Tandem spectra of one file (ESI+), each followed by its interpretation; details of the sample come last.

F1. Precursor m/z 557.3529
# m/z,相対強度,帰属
557.3517,0.077,C26H53O12+ (precursor)
525.3017,0.031,
187.1313,0.040,
177.1127,0.141,
144.1110,0.070,
143.1073,1.000,C8H15O2+
133.0855,0.156,
102.0670,0.038,
89.0592,0.153,C4H9O2+
87.0434,0.051,C4H7O2+
ID: Ion formula C26H53O12+; adduct and structure open. Likely class: Fatty Acyls. Eluted at 259 s.

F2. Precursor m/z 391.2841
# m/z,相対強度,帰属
391.2837,0.327,C24H39O4+ (precursor)
374.2782,0.186,
373.2744,1.000,C24H37O3+ loss of H2O
356.2680,0.229,
355.2629,0.937,C24H35O2+ loss of 2 H2O
337.2518,0.200,C24H33O+ loss of 3 H2O
310.2606,0.151,
309.2582,0.706,C23H33+ loss of CH6O4
199.1495,0.108,
145.1012,0.178,C11H13+
ID: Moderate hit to 12-Ketolithocholic acid, CC(CCC(=O)O)C1CCC2C3CCC4CC(O)CCC4(C)C3CC(=O)C12C; C24H38O4 as [M+H]+. The formula is firmer than the structure. Class: Steroids and steroid derivatives. Eluted at 303 s.

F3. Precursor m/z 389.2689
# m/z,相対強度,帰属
389.2681,0.080,C24H37O4+ (precursor)
372.2601,0.187,
371.2588,1.000,C24H35O3+ loss of H2O
355.2607,0.059,
353.2482,0.180,C24H33O2+ loss of 2 H2O
326.2585,0.087,
325.2531,0.426,C23H33O+ loss of CH2O2 + H2O
309.2568,0.055,C23H33+ loss of CH4O4
147.1178,0.122,
145.1032,0.072,
ID: Ion formula C24H37O4+; adduct and structure open. Likely class: Steroids and steroid derivatives. Eluted at 307 s.

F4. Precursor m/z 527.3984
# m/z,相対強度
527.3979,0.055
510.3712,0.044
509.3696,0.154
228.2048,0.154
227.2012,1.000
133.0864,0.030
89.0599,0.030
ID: No confident match or formula. Eluted at 377 s.

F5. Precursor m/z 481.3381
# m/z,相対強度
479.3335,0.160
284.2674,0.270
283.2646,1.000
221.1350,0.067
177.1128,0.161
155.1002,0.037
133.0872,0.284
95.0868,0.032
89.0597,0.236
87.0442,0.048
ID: Not annotated. Eluted at 440 s.

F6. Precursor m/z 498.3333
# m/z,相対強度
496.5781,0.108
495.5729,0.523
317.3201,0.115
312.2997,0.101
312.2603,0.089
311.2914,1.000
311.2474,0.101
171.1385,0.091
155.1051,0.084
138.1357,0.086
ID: Not annotated. Eluted at 485 s.

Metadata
Organism: Homo sapiens
Mass spectrometer: maXis
Study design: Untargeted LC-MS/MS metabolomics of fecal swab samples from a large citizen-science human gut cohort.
Material: feces
Extract: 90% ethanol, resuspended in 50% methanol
Data set: AmericanGut3K dataset
